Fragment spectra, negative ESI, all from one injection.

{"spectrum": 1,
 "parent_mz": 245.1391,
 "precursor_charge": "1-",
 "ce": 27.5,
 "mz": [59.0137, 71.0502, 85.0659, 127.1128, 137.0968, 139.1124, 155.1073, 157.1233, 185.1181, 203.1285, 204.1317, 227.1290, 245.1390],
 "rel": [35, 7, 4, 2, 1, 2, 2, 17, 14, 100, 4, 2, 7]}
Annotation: The ion is C12H21O5-.
Peak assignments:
  59.0137 C2H3O2-
  71.0502 C4H7O-
  85.0659 C5H9O-
  157.1233 C9H17O2- loss of C3H4O3
  185.1181 C10H17O3- loss of C2H4O2
  203.1285 C10H19O4- loss of C2H2O
  245.1390 C12H21O5- (precursor)

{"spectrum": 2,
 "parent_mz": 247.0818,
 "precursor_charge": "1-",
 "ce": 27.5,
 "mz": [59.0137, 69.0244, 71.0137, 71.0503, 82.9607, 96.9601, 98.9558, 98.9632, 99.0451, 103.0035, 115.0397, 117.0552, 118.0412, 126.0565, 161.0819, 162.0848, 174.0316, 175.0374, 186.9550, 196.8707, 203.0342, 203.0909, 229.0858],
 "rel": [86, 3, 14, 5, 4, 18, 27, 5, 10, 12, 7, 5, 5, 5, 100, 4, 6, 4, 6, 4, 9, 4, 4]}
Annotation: C10H15O7-; most likely C10H16O7 as [M-H]-. No structure assigned.
Peak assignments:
  59.0137 C2H3O2-
  71.0137 C3H3O2-
  71.0503 C4H7O-
  99.0451 C5H7O2-
  103.0035 C3H3O4-
  115.0397 C5H7O3-
  117.0552 C5H9O3-
  161.0819 C7H13O4- loss of C3H2O3

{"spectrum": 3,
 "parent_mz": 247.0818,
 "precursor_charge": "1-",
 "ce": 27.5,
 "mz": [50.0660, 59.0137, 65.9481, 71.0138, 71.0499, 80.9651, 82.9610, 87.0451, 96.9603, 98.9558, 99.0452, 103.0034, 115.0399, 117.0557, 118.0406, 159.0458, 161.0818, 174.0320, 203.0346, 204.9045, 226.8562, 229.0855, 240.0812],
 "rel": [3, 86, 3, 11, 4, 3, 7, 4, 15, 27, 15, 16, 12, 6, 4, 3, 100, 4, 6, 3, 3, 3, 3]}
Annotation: C10H15O7-; most likely C10H16O7 as [M-H]-. No structure assigned.
Peak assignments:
  59.0137 C2H3O2-
  71.0138 C3H3O2-
  71.0499 C4H7O-
  99.0452 C5H7O2-
  103.0034 C3H3O4-
  115.0399 C5H7O3-
  117.0557 C5H9O3-
  161.0818 C7H13O4- loss of C3H2O3

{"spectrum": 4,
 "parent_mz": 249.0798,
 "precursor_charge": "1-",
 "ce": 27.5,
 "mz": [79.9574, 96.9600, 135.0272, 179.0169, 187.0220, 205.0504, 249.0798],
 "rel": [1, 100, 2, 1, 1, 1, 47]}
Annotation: C10H17O5S-; most likely C10H18O5S as [M-H]-. No structure assigned.
Peak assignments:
  96.9600 HO4S-
  249.0798 C10H17O5S- (precursor)

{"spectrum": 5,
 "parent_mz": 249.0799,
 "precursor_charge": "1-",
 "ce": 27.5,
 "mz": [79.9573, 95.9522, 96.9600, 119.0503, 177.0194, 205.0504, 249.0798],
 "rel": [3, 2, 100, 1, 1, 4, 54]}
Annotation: C10H17O5S-; most likely C10H18O5S as [M-H]-. No structure assigned.
Peak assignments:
  96.9600 HO4S-
  249.0798 C10H17O5S- (precursor)

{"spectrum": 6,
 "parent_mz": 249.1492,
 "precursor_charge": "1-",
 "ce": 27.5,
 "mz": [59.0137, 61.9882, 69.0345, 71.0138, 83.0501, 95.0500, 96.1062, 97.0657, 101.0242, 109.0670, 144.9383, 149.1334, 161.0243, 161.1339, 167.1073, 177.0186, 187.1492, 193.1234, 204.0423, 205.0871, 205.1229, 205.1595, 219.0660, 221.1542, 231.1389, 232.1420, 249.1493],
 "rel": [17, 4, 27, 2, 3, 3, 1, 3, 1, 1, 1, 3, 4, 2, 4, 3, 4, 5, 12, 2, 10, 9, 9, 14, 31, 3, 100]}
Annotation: The ion is C15H21O3-. Class: Fatty Acyls.
Peak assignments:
  59.0137 C2H3O2-
  69.0345 C4H5O-
  71.0138 C3H3O2-
  83.0501 C5H7O-
  95.0500 C6H7O-
  97.0657 C6H9O-
  101.0242 C4H5O3-
  109.0670 C7H9O-
  149.1334 C11H17-
  161.1339 C12H17- loss of C3H4O3
  167.1073 C10H15O2- loss of C5H6O
  187.1492 C14H19- loss of CH2O3
  193.1234 C12H17O2- loss of C3H4O
  205.0871 C12H13O3- loss of C3H8
  205.1229 C13H17O2- loss of C2H4O
  205.1595 C14H21O- loss of CO2
  221.1542 C14H21O2- loss of CO
  231.1389 C15H19O2- loss of H2O
  249.1493 C15H21O3- (precursor)

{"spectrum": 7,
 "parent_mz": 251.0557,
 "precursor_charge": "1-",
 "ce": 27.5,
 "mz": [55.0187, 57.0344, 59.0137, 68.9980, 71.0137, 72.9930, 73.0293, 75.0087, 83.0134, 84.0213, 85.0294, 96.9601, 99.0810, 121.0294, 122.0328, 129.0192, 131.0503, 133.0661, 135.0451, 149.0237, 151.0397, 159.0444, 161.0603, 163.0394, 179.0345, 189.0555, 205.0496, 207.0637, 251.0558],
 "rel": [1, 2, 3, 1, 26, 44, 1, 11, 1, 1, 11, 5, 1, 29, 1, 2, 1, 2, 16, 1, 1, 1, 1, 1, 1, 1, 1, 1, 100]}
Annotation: The ion is C12H11O6-.
Peak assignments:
  57.0344 C3H5O-
  59.0137 C2H3O2-
  71.0137 C3H3O2-
  72.9930 C2HO3-
  75.0087 C2H3O3-
  85.0294 C4H5O2-
  121.0294 C7H5O2-
  135.0451 C8H7O2-
  251.0558 C12H11O6- (precursor)

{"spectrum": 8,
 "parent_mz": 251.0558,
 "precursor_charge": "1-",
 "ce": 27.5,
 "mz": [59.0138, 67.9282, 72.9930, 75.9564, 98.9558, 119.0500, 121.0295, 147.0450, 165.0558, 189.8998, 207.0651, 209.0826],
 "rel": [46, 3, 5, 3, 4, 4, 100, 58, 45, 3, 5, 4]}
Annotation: The ion is C12H11O6-.
Peak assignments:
  59.0138 C2H3O2-
  72.9930 C2HO3-
  121.0295 C7H5O2-
  147.0450 C9H7O2-
  165.0558 C9H9O3- loss of C3H2O3

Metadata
Species named by the depositors: Salix chienii
MS platform: Q Exactive
Dataset: Reference metabolome of Salix chienii, several tissues, redundant spectra removed
